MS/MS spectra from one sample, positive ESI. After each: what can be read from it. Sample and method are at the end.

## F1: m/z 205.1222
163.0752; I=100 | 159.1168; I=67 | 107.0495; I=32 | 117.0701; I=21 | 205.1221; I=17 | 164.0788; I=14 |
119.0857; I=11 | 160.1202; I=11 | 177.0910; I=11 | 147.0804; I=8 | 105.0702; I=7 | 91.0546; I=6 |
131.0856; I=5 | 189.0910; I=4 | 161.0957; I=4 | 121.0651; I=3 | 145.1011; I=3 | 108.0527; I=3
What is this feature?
The ion is C13H17O2+. Class: Phenylpropanoic acids. tR 3.1 min.
Peak formulas, by exact mass: 91.0546 C7H7+; 105.0702 C8H9+; 107.0495 C7H7O+ (C6H10O lost); 117.0701 C9H9+ (C4H8O2 lost); 119.0857 C9H11+ (C4H6O2 lost); 131.0856 C10H11+ (C3H6O2 lost); 147.0804 C10H11O+ (C3H6O lost); 163.0752 C10H11O2+ (C3H6 lost); 177.0910 C11H13O2+ (C2H4 lost); 189.0910 C12H13O2+ (CH4 lost); 205.1221 precursor

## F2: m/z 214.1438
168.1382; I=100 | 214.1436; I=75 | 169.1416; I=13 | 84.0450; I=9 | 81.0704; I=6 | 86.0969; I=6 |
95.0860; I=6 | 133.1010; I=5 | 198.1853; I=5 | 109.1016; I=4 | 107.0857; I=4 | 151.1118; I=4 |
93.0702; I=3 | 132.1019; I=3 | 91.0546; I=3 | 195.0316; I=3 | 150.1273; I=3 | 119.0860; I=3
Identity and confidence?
The ion is C11H20NO3+. tR 3.2 min.
Peak formulas, by exact mass: 81.0704 C6H9+; 84.0450 C4H6NO+; 86.0969 C5H12N+; 95.0860 C7H11+; 109.1016 C8H13+; 168.1382 C10H18NO+ (CH2O2 lost); 214.1436 precursor

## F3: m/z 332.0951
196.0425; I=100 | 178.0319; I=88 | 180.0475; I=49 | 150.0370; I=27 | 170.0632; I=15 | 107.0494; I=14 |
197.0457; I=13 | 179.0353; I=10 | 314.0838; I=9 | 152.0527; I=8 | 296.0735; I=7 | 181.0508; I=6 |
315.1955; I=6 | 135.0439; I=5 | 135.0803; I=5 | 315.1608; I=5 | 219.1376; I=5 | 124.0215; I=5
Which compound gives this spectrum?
Likely formula C17H17NO4S ([M+H]+, ion C17H18NO4S+). Class: Benzothiazepines. tR 3.2 min.
Peak formulas, by exact mass: 107.0494 C7H7O+; 124.0215 C6H6NS+; 135.0439 C8H7O2+; 135.0803 C9H11O+; 150.0370 C8H8NS+; 152.0527 C8H10NS+; 170.0632 C8H12NOS+; 178.0319 C9H8NOS+; 180.0475 C9H10NOS+; 196.0425 C9H10NO2S+; 296.0735 C17H14NO2S+ (2 H2O lost); 314.0838 C17H16NO3S+ (H2O lost)
Candidates for C17H17NO4S [M+H]+, with the chance of each: 0.19 O=C1C(O)C(c2ccc(O)cc2)Sc2ccccc2N1CCO (in silico); 0.03 O=C1C(O)C(c2ccccc2O)Sc2ccccc2N1CCO (in silico); 0.78 other

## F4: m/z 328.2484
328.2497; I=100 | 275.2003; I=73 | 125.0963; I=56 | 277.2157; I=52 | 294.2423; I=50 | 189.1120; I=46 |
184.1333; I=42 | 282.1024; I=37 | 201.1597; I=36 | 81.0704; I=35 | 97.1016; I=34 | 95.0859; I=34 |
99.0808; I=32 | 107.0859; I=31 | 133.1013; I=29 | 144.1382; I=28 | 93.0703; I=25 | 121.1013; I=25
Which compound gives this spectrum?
Tentative composition C18H34NO4+. tR 3.2 min.
Peak formulas, by exact mass: 81.0704 C6H9+; 93.0703 C7H9+; 95.0859 C7H11+; 97.1016 C7H13+; 99.0808 C6H11O+; 107.0859 C8H11+; 125.0963 C8H13O+; 144.1382 C8H18NO+; 184.1333 C10H18NO2+; 189.1120 C9H17O4+; 275.2003 C18H27O2+ (2 H2O + NH3 lost); 328.2497 precursor

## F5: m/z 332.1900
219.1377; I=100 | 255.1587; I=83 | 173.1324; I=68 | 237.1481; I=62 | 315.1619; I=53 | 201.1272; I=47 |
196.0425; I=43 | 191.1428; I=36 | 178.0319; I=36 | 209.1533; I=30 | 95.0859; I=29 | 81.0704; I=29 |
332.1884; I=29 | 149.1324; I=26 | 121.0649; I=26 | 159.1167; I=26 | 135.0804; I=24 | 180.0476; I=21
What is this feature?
The ion is C16H30NO4S+. tR 3.2 min.
Peak formulas, by exact mass: 81.0704 C6H9+; 95.0859 C7H11+; 121.0649 C8H9O+; 135.0804 C9H11O+; 149.1324 C11H17+; 173.1324 C13H17+; 178.0319 C9H8NOS+; 180.0476 C9H10NOS+; 191.1428 C13H19O+; 201.1272 C14H17O+; 209.1533 C13H21O2+; 219.1377 C14H19O2+; 237.1481 C14H21O3+ (C2H9NOS lost); 255.1587 C14H23O4+ (C2H7NS lost); 315.1619 C16H27O4S+ (NH3 lost); 332.1884 precursor

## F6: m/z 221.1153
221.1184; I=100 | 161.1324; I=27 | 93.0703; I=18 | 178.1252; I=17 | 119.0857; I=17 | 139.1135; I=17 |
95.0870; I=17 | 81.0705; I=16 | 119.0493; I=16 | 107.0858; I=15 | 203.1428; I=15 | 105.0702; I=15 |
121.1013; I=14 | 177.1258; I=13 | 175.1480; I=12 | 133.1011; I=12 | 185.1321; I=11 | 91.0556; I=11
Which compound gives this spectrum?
The ion is C13H17O3+. tR 3.2 min.
Peak formulas, by exact mass: 81.0705 C6H9+; 93.0703 C7H9+; 105.0702 C8H9+; 107.0858 C8H11+; 119.0493 C8H7O+; 119.0857 C9H11+; 221.1184 precursor

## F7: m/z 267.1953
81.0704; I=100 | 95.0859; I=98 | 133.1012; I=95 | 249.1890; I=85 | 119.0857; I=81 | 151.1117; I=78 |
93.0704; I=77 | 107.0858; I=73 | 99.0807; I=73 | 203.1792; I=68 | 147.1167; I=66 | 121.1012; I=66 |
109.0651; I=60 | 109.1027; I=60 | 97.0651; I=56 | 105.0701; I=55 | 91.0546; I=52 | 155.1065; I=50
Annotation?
Likely formula C16H26O3 ([M+H]+, ion C16H27O3+). tR 3.3 min.
Peak formulas, by exact mass: 81.0704 C6H9+; 91.0546 C7H7+; 93.0704 C7H9+; 95.0859 C7H11+; 97.0651 C6H9O+; 99.0807 C6H11O+; 105.0701 C8H9+; 107.0858 C8H11+; 109.0651 C7H9O+; 119.0857 C9H11+; 151.1117 C10H15O+; 155.1065 C9H15O2+; 203.1792 C15H23+ (CH2O2 + H2O lost)
Candidates for C16H26O3 [M+H]+, with the chance of each: 0.12 9-(5-propylfuran-2-yl)nonanoic acid, CCCc1ccc(CCCCCCCCC(=O)O)o1; 0.12 5-Butyl-2-furanoctanoic acid, CCCCc1ccc(CCCCCCCC(=O)O)o1; 0.76 other

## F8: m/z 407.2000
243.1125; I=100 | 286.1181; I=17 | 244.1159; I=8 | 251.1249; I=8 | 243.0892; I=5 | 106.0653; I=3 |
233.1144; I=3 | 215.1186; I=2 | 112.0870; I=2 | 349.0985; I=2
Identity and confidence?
Unassigned. tR 3.3 min.

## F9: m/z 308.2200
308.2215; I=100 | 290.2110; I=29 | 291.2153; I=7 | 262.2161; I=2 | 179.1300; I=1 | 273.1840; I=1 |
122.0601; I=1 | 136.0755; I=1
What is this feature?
Likely formula C18H29NO3 ([M+H]+, ion C18H30NO3+). tR 3.3 min.
Peak formulas, by exact mass: 262.2161 C17H28NO+ (CH2O2 lost); 290.2110 C18H28NO2+ (H2O lost); 308.2215 precursor
Candidates for C18H29NO3 [M+H]+, with the chance of each: 0.06 1-hydroxy-12-(5-hydroxy-6-methylpyridin-2-yl)dodecan-6-one, Cc1nc(CCCCCCC(=O)CCCCCO)ccc1O; 0.04 12-(4-hydroxyanilino)dodecanoic acid, O=C(O)CCCCCCCCCCCNc1ccc(O)cc1; 0.03 O=C(O)CC1(CN2CC3(CCCCC3)CC2=O)CCCCC1; 0.87 other

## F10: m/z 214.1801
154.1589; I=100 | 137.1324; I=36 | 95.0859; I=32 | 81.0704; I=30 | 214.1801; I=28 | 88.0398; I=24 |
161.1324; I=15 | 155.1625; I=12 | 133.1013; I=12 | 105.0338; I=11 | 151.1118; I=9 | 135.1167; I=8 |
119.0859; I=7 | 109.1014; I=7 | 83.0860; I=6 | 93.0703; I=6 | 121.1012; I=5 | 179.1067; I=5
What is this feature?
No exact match. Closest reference: FA 12:1;O ([M+H]+ 215.1642), shifted by -0.9840 (+HN -O). (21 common, 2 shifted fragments) Ion C12H24NO2+, neutral C12H23NO2. The formula is firmer than the structure. tR 3.3 min.
Peak formulas, by exact mass: 81.0704 C6H9+; 83.0860 C6H11+; 93.0703 C7H9+; 95.0859 C7H11+; 109.1014 C8H13+; 119.0859 C9H11+ (C3H13NO2 lost); 137.1324 C10H17+ (C2H7NO2 lost); 154.1589 C10H20N+ (C2H4O2 lost); 161.1324 C12H17+ (2 H2O + NH3 lost); 214.1801 precursor

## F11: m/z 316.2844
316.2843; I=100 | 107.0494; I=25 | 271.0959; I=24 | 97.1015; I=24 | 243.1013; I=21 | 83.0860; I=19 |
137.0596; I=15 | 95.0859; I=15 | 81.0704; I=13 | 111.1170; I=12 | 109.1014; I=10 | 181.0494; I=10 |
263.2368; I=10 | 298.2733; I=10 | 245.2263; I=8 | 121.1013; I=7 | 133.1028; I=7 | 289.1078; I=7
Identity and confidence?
The ion is C18H38NO3+. tR 3.4 min.
Peak formulas, by exact mass: 81.0704 C6H9+; 83.0860 C6H11+; 95.0859 C7H11+; 97.1015 C7H13+; 107.0494 C7H7O+; 109.1014 C8H13+; 111.1170 C8H15+; 245.2263 C18H29+ (H9NO3 lost); 263.2368 C18H31O+ (2 H2O + NH3 lost); 298.2733 C18H36NO2+ (H2O lost); 316.2843 precursor

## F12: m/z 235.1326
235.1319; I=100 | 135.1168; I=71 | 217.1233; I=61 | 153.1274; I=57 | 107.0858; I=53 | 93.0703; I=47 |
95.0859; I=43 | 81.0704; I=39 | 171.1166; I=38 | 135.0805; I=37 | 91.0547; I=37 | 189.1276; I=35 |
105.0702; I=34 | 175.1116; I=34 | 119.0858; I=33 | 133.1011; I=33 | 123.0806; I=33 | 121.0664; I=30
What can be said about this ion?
The ion is C14H19O3+. tR 3.4 min.
Peak formulas, by exact mass: 81.0704 C6H9+; 91.0547 C7H7+; 93.0703 C7H9+; 95.0859 C7H11+; 105.0702 C8H9+; 107.0858 C8H11+; 119.0858 C9H11+; 123.0806 C8H11O+; 135.0805 C9H11O+; 153.1274 C10H17O+ (C4H2O2 lost); 171.1166 C13H15+ (CH2O2 + H2O lost); 175.1116 C12H15O+ (C2H4O2 lost); 189.1276 C13H17O+ (CH2O2 lost); 217.1233 C14H17O2+ (H2O lost); 235.1319 precursor

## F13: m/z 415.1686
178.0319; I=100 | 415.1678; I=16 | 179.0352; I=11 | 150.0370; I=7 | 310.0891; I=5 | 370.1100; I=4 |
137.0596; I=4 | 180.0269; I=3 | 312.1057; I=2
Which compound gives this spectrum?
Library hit: Diltiazem; C22H26N2O4S; [M+H]+; COc1ccc(C2Sc3ccccc3N(CCN(C)C)C(=O)C2OC(C)=O)cc1. Class: Benzothiazepines. tR 3.4 min.
Peak formulas, by exact mass: 137.0596 C8H9O2+; 150.0370 C8H8NS+; 178.0319 C9H8NOS+; 310.0891 C18H16NO2S+; 312.1057 C18H18NO2S+; 370.1100 C20H20NO4S+ (C2H7N lost); 415.1678 precursor

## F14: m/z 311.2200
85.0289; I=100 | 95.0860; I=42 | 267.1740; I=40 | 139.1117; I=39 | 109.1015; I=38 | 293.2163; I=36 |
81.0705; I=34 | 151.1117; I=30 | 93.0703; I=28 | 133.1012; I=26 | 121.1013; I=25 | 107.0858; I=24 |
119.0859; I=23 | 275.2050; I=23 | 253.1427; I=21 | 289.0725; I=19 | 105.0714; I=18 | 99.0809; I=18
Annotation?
The ion is C18H31O4+. tR 3.4 min.
Peak formulas, by exact mass: 81.0705 C6H9+; 85.0289 C4H5O2+; 93.0703 C7H9+; 95.0860 C7H11+; 99.0809 C6H11O+; 107.0858 C8H11+; 109.1015 C8H13+; 119.0859 C9H11+; 139.1117 C9H15O+; 151.1117 C10H15O+; 253.1427 C14H21O4+ (C4H10 lost)

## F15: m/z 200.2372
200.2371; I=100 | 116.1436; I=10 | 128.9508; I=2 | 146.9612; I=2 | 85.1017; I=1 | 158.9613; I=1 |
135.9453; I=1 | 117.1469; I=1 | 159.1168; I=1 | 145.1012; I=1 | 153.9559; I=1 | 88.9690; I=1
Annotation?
The ion is C13H30N+. Class: Organonitrogen compounds. tR 3.5 min.
Peak formulas, by exact mass: 85.1017 C6H13+; 116.1436 C7H18N+ (C6H12 lost); 200.2371 precursor

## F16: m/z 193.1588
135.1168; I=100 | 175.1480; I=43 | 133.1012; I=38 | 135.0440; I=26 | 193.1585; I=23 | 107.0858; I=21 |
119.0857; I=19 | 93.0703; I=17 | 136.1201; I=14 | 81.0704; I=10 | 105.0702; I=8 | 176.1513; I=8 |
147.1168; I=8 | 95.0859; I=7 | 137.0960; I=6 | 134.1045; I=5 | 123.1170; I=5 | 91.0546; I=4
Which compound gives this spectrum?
The ion is C13H21O+. tR 3.5 min.
Peak formulas, by exact mass: 81.0704 C6H9+; 91.0546 C7H7+; 93.0703 C7H9+; 95.0859 C7H11+ (C6H10O lost); 105.0702 C8H9+ (C5H12O lost); 107.0858 C8H11+ (C5H10O lost); 119.0857 C9H11+ (C4H10O lost); 123.1170 C9H15+ (C4H6O lost); 137.0960 C9H13O+ (C4H8 lost); 175.1480 C13H19+ (H2O lost); 193.1585 precursor

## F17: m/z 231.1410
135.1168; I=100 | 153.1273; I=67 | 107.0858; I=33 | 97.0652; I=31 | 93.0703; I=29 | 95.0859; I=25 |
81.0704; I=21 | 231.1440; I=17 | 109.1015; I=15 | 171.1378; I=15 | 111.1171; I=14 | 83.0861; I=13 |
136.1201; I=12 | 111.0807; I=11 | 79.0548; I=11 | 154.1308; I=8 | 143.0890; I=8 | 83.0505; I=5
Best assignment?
The ion is C12H23O2S+. tR 3.5 min.
Peak formulas, by exact mass: 79.0548 C6H7+; 81.0704 C6H9+; 83.0861 C6H11+; 93.0703 C7H9+; 95.0859 C7H11+; 97.0652 C6H9O+; 107.0858 C8H11+; 109.1015 C8H13+; 111.0807 C7H11O+; 111.1171 C8H15+; 143.0890 C8H15S+ (C4H8O2 lost); 153.1273 C10H17O+ (C2H6OS lost); 171.1378 C10H19O2+ (C2H4S lost); 231.1440 precursor

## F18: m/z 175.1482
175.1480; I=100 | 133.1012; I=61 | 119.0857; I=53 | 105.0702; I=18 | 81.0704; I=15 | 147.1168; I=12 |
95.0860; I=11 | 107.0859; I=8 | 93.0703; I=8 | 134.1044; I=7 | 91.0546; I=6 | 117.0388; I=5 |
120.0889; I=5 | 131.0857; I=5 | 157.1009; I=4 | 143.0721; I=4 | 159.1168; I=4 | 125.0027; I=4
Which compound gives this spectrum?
The ion is C13H19+. tR 3.5 min.
Peak formulas, by exact mass: 81.0704 C6H9+ (C7H10 lost); 91.0546 C7H7+ (C6H12 lost); 93.0703 C7H9+ (C6H10 lost); 95.0860 C7H11+ (C6H8 lost); 105.0702 C8H9+ (C5H10 lost); 107.0859 C8H11+ (C5H8 lost); 119.0857 C9H11+ (C4H8 lost); 131.0857 C10H11+ (C3H8 lost); 175.1480 precursor

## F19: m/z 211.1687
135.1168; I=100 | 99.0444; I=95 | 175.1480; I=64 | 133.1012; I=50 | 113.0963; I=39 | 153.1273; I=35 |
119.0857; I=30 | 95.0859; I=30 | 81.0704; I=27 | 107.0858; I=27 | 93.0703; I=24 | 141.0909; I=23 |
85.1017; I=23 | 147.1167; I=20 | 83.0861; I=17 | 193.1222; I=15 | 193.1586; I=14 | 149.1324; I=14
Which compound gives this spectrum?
Likely formula C13H22O2 ([M+H]+, ion C13H23O2+). tR 3.5 min.
Peak formulas, by exact mass: 81.0704 C6H9+; 83.0861 C6H11+; 85.1017 C6H13+; 93.0703 C7H9+; 95.0859 C7H11+; 99.0444 C5H7O2+; 107.0858 C8H11+; 113.0963 C7H13O+ (C6H10O lost); 141.0909 C8H13O2+ (C5H10 lost); 149.1324 C11H17+ (C2H6O2 lost); 153.1273 C10H17O+ (C3H6O lost); 175.1480 C13H19+ (2 H2O lost); 193.1586 C13H21O+ (H2O lost)

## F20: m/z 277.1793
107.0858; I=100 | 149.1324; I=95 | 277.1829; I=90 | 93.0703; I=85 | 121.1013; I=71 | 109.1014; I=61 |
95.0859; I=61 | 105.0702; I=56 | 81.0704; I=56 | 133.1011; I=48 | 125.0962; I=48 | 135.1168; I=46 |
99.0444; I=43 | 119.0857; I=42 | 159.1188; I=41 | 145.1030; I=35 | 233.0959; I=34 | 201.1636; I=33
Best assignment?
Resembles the [M+H-H2O]+ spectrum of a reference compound (C=C1CCC2C(C)(C(=O)O)CCCC2(C)C1CCC(=CCO)CO, m/z 319.2268); the precursor differs by -C3H6. (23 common, 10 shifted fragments) That gives C17H25O3+. Treat the relationship as a lead only. tR 3.5 min.
Peak formulas, by exact mass: 81.0704 C6H9+; 93.0703 C7H9+; 95.0859 C7H11+; 105.0702 C8H9+; 107.0858 C8H11+; 109.1014 C8H13+; 119.0857 C9H11+; 149.1324 C11H17+; 277.1829 precursor

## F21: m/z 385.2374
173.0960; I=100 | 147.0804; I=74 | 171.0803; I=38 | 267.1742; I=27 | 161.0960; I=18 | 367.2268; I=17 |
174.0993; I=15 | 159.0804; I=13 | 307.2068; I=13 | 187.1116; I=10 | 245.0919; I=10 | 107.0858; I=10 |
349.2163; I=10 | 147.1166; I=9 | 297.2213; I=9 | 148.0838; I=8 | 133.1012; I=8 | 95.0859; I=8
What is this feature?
The ion is C24H33O4+. Class: Steroids and steroid derivatives. tR 3.5 min.
Peak formulas, by exact mass: 95.0859 C7H11+; 107.0858 C8H11+; 147.0804 C10H11O+; 159.0804 C11H11O+; 161.0960 C11H13O+; 171.0803 C12H11O+; 173.0960 C12H13O+; 187.1116 C13H15O+; 267.1742 C19H23O+; 297.2213 C21H29O+ (C3H4O3 lost); 307.2068 C22H27O+ (C2H6O3 lost); 349.2163 C24H29O2+ (2 H2O lost); 367.2268 C24H31O3+ (H2O lost)

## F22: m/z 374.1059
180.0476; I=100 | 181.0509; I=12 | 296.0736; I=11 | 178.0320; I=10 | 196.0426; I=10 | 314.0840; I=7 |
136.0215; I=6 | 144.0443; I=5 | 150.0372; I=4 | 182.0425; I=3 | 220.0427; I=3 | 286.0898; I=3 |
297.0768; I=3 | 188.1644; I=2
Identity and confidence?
Likely formula C19H19NO5S ([M+H]+, ion C19H20NO5S+). Class: Benzothiazepines. tR 3.5 min.
Peak formulas, by exact mass: 136.0215 C7H6NS+; 144.0443 C9H6NO+; 178.0320 C9H8NOS+; 180.0476 C9H10NOS+; 196.0426 C9H10NO2S+; 296.0736 C17H14NO2S+ (C2H6O3 lost); 314.0840 C17H16NO3S+ (C2H4O2 lost)
Candidates for C19H19NO5S [M+H]+, with the chance of each: 0.11 CC(=O)OC1C(=O)N(CCO)c2ccccc2SC1c1ccc(O)cc1 (in silico); 0.89 other

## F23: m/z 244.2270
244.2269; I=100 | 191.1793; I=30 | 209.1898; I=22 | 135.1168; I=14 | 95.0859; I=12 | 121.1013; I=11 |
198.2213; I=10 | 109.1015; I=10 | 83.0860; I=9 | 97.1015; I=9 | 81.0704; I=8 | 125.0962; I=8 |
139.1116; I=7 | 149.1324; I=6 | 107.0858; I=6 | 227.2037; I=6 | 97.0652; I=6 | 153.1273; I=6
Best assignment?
The ion is C14H30NO2+. tR 3.6 min.
Peak formulas, by exact mass: 81.0704 C6H9+; 83.0860 C6H11+; 95.0859 C7H11+; 97.0652 C6H9O+; 97.1015 C7H13+; 107.0858 C8H11+; 109.1015 C8H13+; 125.0962 C8H13O+; 149.1324 C11H17+ (C3H13NO2 lost); 191.1793 C14H23+ (2 H2O + NH3 lost); 198.2213 C13H28N+ (CH2O2 lost); 209.1898 C14H25O+ (H2O + NH3 lost); 244.2269 precursor
Candidates for C14H29NO2 [M+H]+, with the chance of each: 0.20 3-hydroxytetradecanamide, CCCCCCCCCCCC(O)CC(N)=O; 0.80 other

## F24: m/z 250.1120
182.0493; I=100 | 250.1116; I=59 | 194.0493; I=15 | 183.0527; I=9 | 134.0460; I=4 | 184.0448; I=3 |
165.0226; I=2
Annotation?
Likely formula C11H15N5S ([M+H]+, ion C11H16N5S+). Class: Imidazopyrimidines. tR 3.6 min.
Peak formulas, by exact mass: 182.0493 C6H8N5S+ (C5H8 lost); 194.0493 C7H8N5S+ (C4H8 lost); 250.1116 precursor
Candidates for C11H15N5S [M+H]+, with the chance of each: 0.34 N-(3-methylbut-2-enyl)-2-methylsulfanyl-7H-purin-6-amine, CSc1nc(NCC=C(C)C)c2[nH]cnc2n1; 0.66 other

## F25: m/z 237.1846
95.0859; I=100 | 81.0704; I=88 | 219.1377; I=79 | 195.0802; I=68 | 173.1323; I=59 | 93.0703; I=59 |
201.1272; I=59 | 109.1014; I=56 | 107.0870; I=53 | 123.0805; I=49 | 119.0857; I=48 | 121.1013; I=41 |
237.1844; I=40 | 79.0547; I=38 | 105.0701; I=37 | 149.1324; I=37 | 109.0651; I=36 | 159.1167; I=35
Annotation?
The ion is C15H25O2+. tR 3.6 min.
Peak formulas, by exact mass: 79.0547 C6H7+; 81.0704 C6H9+; 93.0703 C7H9+; 95.0859 C7H11+; 105.0701 C8H9+; 109.0651 C7H9O+; 109.1014 C8H13+; 119.0857 C9H11+; 123.0805 C8H11O+; 149.1324 C11H17+ (C4H8O2 lost); 173.1323 C13H17+ (C2H8O2 lost); 237.1844 precursor

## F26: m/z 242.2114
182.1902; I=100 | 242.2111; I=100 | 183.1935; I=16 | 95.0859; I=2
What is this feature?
Likely formula C14H27NO2 ([M+H]+, ion C14H28NO2+). tR 3.6 min.
Peak formulas, by exact mass: 182.1902 C12H24N+ (C2H4O2 lost); 242.2111 precursor

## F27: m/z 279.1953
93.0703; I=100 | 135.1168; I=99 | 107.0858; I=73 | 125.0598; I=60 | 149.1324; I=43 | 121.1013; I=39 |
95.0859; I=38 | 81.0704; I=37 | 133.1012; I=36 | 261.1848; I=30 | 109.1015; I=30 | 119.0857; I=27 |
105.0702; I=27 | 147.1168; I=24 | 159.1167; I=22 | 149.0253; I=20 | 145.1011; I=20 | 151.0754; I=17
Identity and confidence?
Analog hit: FA 18:3;O | [M+H-H2O]+ | delta +1.9793 | +O -CH2. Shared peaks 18, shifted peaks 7. That gives C17H27O3+. The scaffold is a hypothesis. tR 3.6 min.
Peak formulas, by exact mass: 81.0704 C6H9+; 93.0703 C7H9+; 95.0859 C7H11+; 105.0702 C8H9+; 107.0858 C8H11+; 109.1015 C8H13+; 119.0857 C9H11+; 149.1324 C11H17+; 151.0754 C9H11O2+; 261.1848 C17H25O2+ (H2O lost)

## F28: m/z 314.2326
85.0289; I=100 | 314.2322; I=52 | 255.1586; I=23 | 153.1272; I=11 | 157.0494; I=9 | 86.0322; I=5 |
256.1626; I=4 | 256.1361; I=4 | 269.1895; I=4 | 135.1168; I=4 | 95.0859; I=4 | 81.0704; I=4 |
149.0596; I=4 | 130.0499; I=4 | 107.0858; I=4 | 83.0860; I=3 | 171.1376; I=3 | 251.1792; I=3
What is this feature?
Lipid: CAR 10:1 (C17H31NO4, [M+H]+). tR 3.6 min.
Peak formulas, by exact mass: 81.0704 C6H9+; 85.0289 C4H5O2+; 95.0859 C7H11+; 130.0499 C5H8NO3+; 149.0596 C9H9O2+; 153.1272 C10H17O+; 157.0494 C7H9O4+; 255.1586 C14H23O4+ (C3H9N lost); 314.2322 precursor

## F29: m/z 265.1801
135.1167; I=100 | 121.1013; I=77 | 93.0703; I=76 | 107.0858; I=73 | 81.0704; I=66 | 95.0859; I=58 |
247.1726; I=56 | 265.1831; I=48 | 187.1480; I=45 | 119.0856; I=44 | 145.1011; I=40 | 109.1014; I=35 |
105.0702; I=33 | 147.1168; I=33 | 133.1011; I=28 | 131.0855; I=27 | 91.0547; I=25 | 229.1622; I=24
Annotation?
The ion is C16H25O3+. tR 3.6 min.
Peak formulas, by exact mass: 81.0704 C6H9+; 91.0547 C7H7+; 93.0703 C7H9+; 95.0859 C7H11+; 105.0702 C8H9+; 107.0858 C8H11+; 109.1014 C8H13+; 119.0856 C9H11+; 131.0855 C10H11+; 187.1480 C14H19+ (C2H6O3 lost); 265.1831 precursor

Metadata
Source given for the study: Homo sapiens
Instrument: Q Exactive
Preparation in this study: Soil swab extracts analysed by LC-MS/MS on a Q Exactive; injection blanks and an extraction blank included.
Health: post rupture
Material: soil beneath corpse left hip
Time: 10 days since placement
Setting: pine forest
Treatment: corpse decomposition
Dataset: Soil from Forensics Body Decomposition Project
